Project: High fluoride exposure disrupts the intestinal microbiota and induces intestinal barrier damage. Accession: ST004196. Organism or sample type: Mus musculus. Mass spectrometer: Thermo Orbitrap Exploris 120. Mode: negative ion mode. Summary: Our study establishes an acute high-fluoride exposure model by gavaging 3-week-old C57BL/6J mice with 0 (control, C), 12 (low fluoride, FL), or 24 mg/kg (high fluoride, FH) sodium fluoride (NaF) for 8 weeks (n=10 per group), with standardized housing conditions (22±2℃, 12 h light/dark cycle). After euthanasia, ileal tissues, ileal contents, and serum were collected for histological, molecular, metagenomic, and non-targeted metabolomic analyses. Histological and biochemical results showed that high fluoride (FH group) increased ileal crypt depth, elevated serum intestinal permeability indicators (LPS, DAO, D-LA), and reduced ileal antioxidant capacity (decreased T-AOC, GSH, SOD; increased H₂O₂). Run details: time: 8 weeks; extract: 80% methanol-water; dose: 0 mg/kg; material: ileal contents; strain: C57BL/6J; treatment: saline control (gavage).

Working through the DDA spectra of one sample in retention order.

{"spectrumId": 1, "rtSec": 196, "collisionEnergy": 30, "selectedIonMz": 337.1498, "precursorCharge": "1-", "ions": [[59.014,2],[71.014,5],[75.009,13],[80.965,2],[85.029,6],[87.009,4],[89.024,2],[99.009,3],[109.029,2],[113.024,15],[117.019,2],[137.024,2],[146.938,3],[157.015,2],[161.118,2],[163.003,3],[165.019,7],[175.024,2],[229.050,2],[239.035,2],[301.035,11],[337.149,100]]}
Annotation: C14H25O9-; most likely C14H26O9 as [M-H]-. No structure assigned.
Fragment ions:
  337.149 = precursor
  175.024 = C6H7O6- loss of C8H18O3
  165.019 = C8H5O4- loss of C6H20O5
  161.118 = C8H17O3- loss of C6H8O6
  157.015 = C6H5O5- loss of C8H20O4
  137.024 = C7H5O3-
  117.019 = C4H5O4-
  113.024 = C5H5O3-
  109.029 = C6H5O2-
  99.009 = C4H3O3-
  89.024 = C3H5O3-
  87.009 = C3H3O3-
  85.029 = C4H5O2-
  75.009 = C2H3O3-
  71.014 = C3H3O2-
  59.014 = C2H3O2-

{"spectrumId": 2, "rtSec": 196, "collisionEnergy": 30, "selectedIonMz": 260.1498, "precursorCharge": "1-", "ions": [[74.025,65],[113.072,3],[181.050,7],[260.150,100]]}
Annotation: C12H22NO5-; most likely C12H23NO5 as [M-H]-. No structure assigned.
Fragment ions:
  260.150 = precursor
  74.025 = C2H4NO2- loss of C10H18O3

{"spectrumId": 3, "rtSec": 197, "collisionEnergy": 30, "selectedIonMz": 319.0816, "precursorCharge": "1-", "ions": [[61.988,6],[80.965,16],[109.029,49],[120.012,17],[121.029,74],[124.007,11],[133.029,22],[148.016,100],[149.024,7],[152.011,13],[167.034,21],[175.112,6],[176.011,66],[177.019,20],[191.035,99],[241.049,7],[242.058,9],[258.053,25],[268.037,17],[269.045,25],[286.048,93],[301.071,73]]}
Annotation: The ion is C16H15O7-.
Fragment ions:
  301.071 = C16H13O6- loss of H2O
  286.048 = C15H10O6-•
  269.045 = C15H9O5- loss of CH6O2
  268.037 = C15H8O5-•
  258.053 = C14H10O5-•
  241.049 = C14H9O4- loss of C2H6O3
  191.035 = C10H7O4- loss of C6H8O3
  177.019 = C9H5O4- loss of C7H10O3
  167.034 = C8H7O4- loss of C8H8O3
  152.011 = C7H4O4-•
  149.024 = C8H5O3- loss of C8H10O4
  133.029 = C8H5O2- loss of C8H10O5
  121.029 = C7H5O2- loss of C9H10O5
  109.029 = C6H5O2-

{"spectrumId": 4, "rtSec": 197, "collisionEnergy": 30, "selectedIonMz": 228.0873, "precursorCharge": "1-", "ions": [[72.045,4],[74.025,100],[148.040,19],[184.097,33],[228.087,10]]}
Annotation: The ion is C10H14NO5-. Likely class: Carboxylic acids and derivatives.
Fragment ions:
  228.087 = precursor
  184.097 = C9H14NO3- loss of CO2
  148.040 = C8H6NO2- loss of C2H8O3
  74.025 = C2H4NO2- loss of C8H10O3
  72.045 = C3H6NO- loss of C7H8O4

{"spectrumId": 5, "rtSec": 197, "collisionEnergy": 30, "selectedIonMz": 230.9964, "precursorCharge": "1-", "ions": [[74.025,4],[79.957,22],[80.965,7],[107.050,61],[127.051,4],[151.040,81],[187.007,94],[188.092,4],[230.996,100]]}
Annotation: The ion is C8H7O6S-. Likely class: Organic sulfuric acids and derivatives.
Fragment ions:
  230.996 = precursor
  187.007 = C7H7O4S- loss of CO2
  151.040 = C8H7O3- loss of SO3
  107.050 = C7H7O- loss of CO5S
  80.965 = HO3S- loss of C8H6O3

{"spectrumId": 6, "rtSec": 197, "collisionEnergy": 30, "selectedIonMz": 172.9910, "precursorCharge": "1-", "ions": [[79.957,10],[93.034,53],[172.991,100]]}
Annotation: Best structure, with high confidence: Phenylsulfate, O=S(=O)(O)Oc1ccccc1 (C6H6O4S, [M-H]-).
Structure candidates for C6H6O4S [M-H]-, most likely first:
  Phenylsulfate, O=S(=O)(O)Oc1ccccc1 (91%)
  other (9%)
Fragment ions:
  172.991 = precursor
  93.034 = C6H5O- (piece *Oc1ccccc1)

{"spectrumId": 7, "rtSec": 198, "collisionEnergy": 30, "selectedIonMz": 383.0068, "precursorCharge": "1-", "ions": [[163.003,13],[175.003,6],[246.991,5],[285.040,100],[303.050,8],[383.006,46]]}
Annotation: C15H11O10S-; most likely C15H12O10S as [M-H]-. No structure assigned.
Fragment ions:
  383.006 = precursor
  303.050 = C15H11O7- loss of SO3
  285.040 = C15H9O6- loss of H2O4S
  246.991 = C8H7O7S- loss of C7H4O3

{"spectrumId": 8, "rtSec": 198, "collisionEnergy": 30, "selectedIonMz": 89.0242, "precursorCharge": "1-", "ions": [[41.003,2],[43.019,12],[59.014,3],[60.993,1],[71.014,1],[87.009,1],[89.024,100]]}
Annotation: The ion is C3H5O3-. May be an in-source fragment.
Fragment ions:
  89.024 = precursor
  71.014 = C3H3O2- loss of H2O
  60.993 = CHO3- loss of C2H4
  59.014 = C2H3O2- loss of CH2O
  43.019 = C2H3O- loss of CH2O2
  41.003 = C2HO- loss of CH4O2

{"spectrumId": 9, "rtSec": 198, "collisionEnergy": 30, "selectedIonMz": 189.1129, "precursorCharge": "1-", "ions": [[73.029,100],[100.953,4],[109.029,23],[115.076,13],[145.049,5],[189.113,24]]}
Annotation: The ion is C9H17O4-.
Fragment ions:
  189.113 = precursor
  115.076 = C6H11O2- loss of C3H6O2
  109.029 = C6H5O2- loss of C3H12O2
  73.029 = C3H5O2- loss of C6H12O2

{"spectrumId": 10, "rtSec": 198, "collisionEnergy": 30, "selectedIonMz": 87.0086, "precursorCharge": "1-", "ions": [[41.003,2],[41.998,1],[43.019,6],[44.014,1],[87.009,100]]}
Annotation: The ion is C3H3O3-.
Fragment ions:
  87.009 = precursor
  43.019 = C2H3O- loss of CO2
  41.003 = C2HO- loss of CH2O2

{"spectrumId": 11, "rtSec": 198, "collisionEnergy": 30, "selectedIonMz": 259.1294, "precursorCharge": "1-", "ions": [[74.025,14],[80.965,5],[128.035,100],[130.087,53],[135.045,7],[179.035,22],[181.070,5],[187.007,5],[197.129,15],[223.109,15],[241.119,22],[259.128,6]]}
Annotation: The ion is C11H19N2O5-. Likely class: Carboxylic acids and derivatives.
Fragment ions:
  259.128 = precursor
  241.119 = C11H17N2O4- loss of H2O
  223.109 = C11H15N2O3- loss of 2 H2O
  197.129 = C10H17N2O2- loss of CH2O3
  135.045 = C8H7O2- loss of C3H12N2O3
  130.087 = C6H12NO2- loss of C5H7NO3
  128.035 = C5H6NO3- loss of C6H13NO2
  74.025 = C2H4NO2- loss of C9H15NO3

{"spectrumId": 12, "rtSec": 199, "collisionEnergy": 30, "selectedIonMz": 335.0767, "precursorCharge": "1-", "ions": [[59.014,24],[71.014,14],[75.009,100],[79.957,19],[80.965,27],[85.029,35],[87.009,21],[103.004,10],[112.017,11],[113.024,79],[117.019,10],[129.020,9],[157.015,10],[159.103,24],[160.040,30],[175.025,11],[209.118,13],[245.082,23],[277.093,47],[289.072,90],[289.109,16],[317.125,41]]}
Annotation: The ion is C16H15O8-.
Fragment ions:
  289.072 = C15H13O6- loss of CH2O2
  245.082 = C14H13O4- loss of C2H2O4
  175.025 = C6H7O6- loss of C10H8O2
  157.015 = C6H5O5- loss of C10H10O3
  129.020 = C5H5O4-
  117.019 = C4H5O4-
  113.024 = C5H5O3-
  112.017 = C5H4O3-•
  103.004 = C3H3O4-
  87.009 = C3H3O3-
  85.029 = C4H5O2-
  75.009 = C2H3O3-
  71.014 = C3H3O2-
  59.014 = C2H3O2-

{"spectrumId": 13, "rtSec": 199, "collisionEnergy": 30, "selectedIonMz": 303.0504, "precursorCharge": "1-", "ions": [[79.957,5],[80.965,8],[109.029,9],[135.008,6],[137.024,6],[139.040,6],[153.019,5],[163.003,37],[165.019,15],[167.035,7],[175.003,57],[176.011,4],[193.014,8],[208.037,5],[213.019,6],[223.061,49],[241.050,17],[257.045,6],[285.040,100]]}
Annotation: Dihydrorobinetin, C15H12O7, [M-H]-, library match (level 2). SMILES c12ccc(O)cc1OC(c1cc(O)c(O)c(O)c1)C(O)C2=O. Class: Phenylpropanoids and polyketides > Flavonoids.
Fragment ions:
  285.040 = C15H9O6- loss of H2O
  257.045 = C14H9O5- loss of CH2O2
  241.050 = C14H9O4- loss of CH2O3
  193.014 = C9H5O5- loss of C6H6O2
  167.035 = C8H7O4- loss of C7H4O3
  165.019 = C8H5O4- loss of C7H6O3
  153.019 = C7H5O4- loss of C8H6O3
  139.040 = C7H7O3- loss of C8H4O4
  137.024 = C7H5O3- loss of C8H6O4
  109.029 = C6H5O2- loss of C9H6O5

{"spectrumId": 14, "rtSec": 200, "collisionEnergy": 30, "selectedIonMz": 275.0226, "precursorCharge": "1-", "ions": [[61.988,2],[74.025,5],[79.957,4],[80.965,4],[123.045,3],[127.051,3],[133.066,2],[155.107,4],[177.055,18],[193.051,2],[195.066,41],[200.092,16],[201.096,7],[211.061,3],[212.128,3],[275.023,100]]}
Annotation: C10H11O7S-; most likely C10H12O7S as [M-H]-. No structure assigned.
Fragment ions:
  275.023 = precursor
  211.061 = C10H11O5- loss of O2S
  195.066 = C10H11O4- loss of SO3
  193.051 = C10H9O4- loss of H2O3S
  177.055 = C10H9O3- loss of H2O4S
  133.066 = C9H9O- loss of CH2O6S
  123.045 = C7H7O2- loss of C3H4O5S
  80.965 = HO3S- loss of C10H10O4

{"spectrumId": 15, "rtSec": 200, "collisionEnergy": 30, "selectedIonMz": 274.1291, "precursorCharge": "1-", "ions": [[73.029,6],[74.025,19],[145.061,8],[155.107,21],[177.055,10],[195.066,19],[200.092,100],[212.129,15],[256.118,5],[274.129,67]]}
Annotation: The ion is C12H20NO6-. Likely class: Carboxylic acids and derivatives.
Fragment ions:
  274.129 = precursor
  256.118 = C12H18NO5- loss of H2O
  212.129 = C11H18NO3- loss of CH2O3
  200.092 = C9H14NO4- loss of C3H6O2
  195.066 = C10H11O4- loss of C2H9NO2
  177.055 = C10H9O3- loss of C2H11NO3
  155.107 = C9H15O2- loss of C3H5NO4
  74.025 = C2H4NO2-
  73.029 = C3H5O2-

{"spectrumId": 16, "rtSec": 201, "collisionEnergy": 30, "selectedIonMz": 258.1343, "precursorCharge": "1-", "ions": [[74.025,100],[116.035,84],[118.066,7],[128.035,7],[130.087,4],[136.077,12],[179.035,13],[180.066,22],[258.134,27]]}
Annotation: C12H20NO5-; most likely C12H21NO5 as [M-H]-. No structure assigned. Likely class: Carboxylic acids and derivatives.
Fragment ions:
  258.134 = precursor
  180.066 = C9H10NO3- loss of C3H10O2
  136.077 = C8H10NO- loss of C4H10O4
  130.087 = C6H12NO2- loss of C6H8O3
  128.035 = C5H6NO3- loss of C7H14O2
  118.066 = C8H8N- loss of C4H12O5
  116.035 = C4H6NO3- loss of C8H14O2
  74.025 = C2H4NO2- loss of C10H16O3

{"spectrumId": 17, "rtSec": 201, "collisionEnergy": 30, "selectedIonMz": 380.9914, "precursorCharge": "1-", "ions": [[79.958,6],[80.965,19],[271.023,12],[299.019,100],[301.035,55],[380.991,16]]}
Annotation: C15H9O10S-; most likely C15H10O10S as [M-H]-. No structure assigned.
Structure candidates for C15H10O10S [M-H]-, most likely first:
  Quercetin 3-O-sulfate, O=c1c(OS(=O)(=O)O)c(-c2ccc(O)c(O)c2)oc2cc(O)cc(O)c12 (24%)
  O=c1c(OS(=O)(=O)O)c(-c2cc(O)c(O)c(O)c2)oc2cc(O)ccc12 (in silico) (4%)
  other (72%)
Fragment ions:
  380.991 = precursor
  301.035 = C15H9O7- loss of SO3
  80.965 = HO3S-

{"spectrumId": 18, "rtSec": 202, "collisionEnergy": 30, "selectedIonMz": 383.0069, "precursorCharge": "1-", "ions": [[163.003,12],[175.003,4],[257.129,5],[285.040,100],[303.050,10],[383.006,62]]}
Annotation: C15H11O10S-; most likely C15H12O10S as [M-H]-. No structure assigned.
Fragment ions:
  383.006 = precursor
  303.050 = C15H11O7- loss of SO3
  285.040 = C15H9O6- loss of H2O4S

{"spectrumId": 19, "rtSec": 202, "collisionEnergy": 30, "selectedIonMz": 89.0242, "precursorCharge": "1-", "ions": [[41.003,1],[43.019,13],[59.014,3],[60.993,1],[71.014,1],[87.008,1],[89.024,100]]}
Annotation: The ion is C3H5O3-. May be an in-source fragment.
Fragment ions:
  89.024 = precursor
  71.014 = C3H3O2- loss of H2O
  60.993 = CHO3- loss of C2H4
  59.014 = C2H3O2- loss of CH2O
  43.019 = C2H3O- loss of CH2O2
  41.003 = C2HO- loss of CH4O2

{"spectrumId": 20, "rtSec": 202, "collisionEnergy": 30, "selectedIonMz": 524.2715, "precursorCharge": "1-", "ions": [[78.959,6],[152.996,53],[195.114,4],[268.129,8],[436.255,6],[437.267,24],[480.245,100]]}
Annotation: C24H38N5O8-; most likely C24H39N5O8 as [M-H]-. No structure assigned.
Fragment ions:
  480.245 = C22H34N5O7- loss of C2H4O
  436.255 = C21H34N5O5- loss of C3H4O3
  268.129 = C12H18N3O4-
  195.114 = C10H15N2O2-

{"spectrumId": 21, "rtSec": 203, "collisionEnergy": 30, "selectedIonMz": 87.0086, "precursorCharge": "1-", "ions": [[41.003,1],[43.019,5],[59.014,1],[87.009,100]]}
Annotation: The ion is C3H3O3-.
Fragment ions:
  87.009 = precursor
  59.014 = C2H3O2- loss of CO
  43.019 = C2H3O- loss of CO2
  41.003 = C2HO- loss of CH2O2

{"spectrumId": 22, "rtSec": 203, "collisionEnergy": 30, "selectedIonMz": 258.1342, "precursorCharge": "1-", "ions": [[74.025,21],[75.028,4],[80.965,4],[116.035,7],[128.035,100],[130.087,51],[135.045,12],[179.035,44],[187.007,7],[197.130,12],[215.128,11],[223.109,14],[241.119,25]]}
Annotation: C12H20NO5-; most likely C12H21NO5 as [M-H]-. No structure assigned. Likely class: Carboxylic acids and derivatives.
Structure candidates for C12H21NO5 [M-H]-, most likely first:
  Glu-C7:0, CCCCCCC(=O)NC(CCC(=O)O)C(=O)O (in silico) (12%)
  other (88%)
Fragment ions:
  215.128 = C11H19O4- loss of HNCO
  135.045 = C8H7O2- loss of C4H13NO3
  130.087 = C6H12NO2- loss of C6H8O3
  128.035 = C5H6NO3- loss of C7H14O2
  116.035 = C4H6NO3- loss of C8H14O2
  74.025 = C2H4NO2- loss of C10H16O3

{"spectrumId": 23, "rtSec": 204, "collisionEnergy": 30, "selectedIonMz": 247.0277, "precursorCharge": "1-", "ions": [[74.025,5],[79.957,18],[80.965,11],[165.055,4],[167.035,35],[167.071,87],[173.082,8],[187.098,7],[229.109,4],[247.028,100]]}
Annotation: C9H11O6S-; most likely C9H12O6S as [M-H]-. No structure assigned. Likely class: Organic sulfuric acids and derivatives.
Fragment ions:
  247.028 = precursor
  167.071 = C9H11O3- loss of SO3
  167.035 = C8H7O4- loss of CH4O2S
  165.055 = C9H9O3- loss of H2O3S
  80.965 = HO3S- loss of C9H10O3

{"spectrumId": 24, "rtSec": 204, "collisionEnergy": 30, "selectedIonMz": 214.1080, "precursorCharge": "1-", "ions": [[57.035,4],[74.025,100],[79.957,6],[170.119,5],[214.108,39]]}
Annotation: C10H16NO4-; most likely C10H17NO4 as [M-H]-. No structure assigned.
Fragment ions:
  214.108 = precursor
  170.119 = C9H16NO2- loss of CO2
  74.025 = C2H4NO2- loss of C8H12O2
  57.035 = C3H5O- loss of C7H11NO3

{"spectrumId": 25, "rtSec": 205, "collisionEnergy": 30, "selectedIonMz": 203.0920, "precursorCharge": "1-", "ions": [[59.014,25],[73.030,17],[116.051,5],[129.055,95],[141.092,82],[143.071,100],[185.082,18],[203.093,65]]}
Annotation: The ion is C9H15O5-. Likely class: Hydroxy acids and derivatives.
Fragment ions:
  203.093 = precursor
  185.082 = C9H13O4- loss of H2O
  143.071 = C7H11O3- loss of C2H4O2
  141.092 = C8H13O2- loss of CH2O3
  129.055 = C6H9O3- loss of C3H6O2
  73.030 = C3H5O2- loss of C6H10O3
  59.014 = C2H3O2- loss of C7H12O3
